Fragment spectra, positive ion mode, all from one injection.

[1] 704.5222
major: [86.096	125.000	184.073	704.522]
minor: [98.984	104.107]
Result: Fragments are those of a phosphatidylcholine. Mass fits PC 30:1, C38H74NO8P, as [M+H]+.

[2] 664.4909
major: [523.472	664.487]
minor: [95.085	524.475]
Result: Composition C35H71NO8P+; not identified further. Estimated probability 1.00.

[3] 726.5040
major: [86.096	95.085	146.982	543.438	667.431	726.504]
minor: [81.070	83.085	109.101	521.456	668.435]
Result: [M+Na]+ of PC 30:1, C38H74NO8P. Estimated probability 0.94.

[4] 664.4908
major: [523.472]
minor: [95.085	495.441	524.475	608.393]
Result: Level 3: PE 30:0 | C35H70NO8P | [M+H]+. Sum composition; the individual chains are not resolved.

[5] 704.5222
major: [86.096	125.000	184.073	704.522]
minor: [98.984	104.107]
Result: Lipid: PC 30:1 (C38H74NO8P, [M+H]+).

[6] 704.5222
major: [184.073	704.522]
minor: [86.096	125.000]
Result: Ion C38H75NO8P+, likely [M+H]+ of C38H74NO8P; structure open. Likely class: Glycerophospholipids. Estimated probability 0.97.

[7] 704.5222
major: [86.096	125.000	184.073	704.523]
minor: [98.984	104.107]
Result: Fragments are those of a phosphatidylcholine. Mass fits PC 30:1, C38H74NO8P, as [M+H]+.

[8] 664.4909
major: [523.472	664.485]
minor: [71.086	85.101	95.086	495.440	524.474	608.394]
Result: [M+H]+ of PE 30:0, C35H70NO8P (rule-based lipid annotation). Sum composition; the individual chains are not resolved.

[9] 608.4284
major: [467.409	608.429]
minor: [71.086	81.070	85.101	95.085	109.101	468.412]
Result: Lipid: PE 26:0 (C31H62NO8P, [M+H]+).

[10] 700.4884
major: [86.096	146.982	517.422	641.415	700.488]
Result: Ion C36H72NNaO8P+, likely [M+Na]+ of C36H72NO8P; structure open. Estimated probability 0.98.

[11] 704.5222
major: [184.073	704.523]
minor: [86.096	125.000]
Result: Ion C38H75NO8P+, likely [M+H]+ of C38H74NO8P; structure open. Estimated probability 0.97.

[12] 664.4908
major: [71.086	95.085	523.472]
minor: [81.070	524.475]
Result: [M+H]+ of PE 30:0, C35H70NO8P (rule-based lipid annotation).

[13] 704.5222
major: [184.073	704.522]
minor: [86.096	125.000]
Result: Ion C38H75NO8P+, likely [M+H]+ of C38H74NO8P; structure open. Estimated probability 0.97.

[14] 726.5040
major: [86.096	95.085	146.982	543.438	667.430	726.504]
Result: [M+Na]+ of PC 30:1, C38H74NO8P. Estimated probability 0.94.

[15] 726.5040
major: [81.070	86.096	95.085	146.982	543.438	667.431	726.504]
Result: [M+Na]+ of PC 30:1, C38H74NO8P. Estimated probability 0.93.
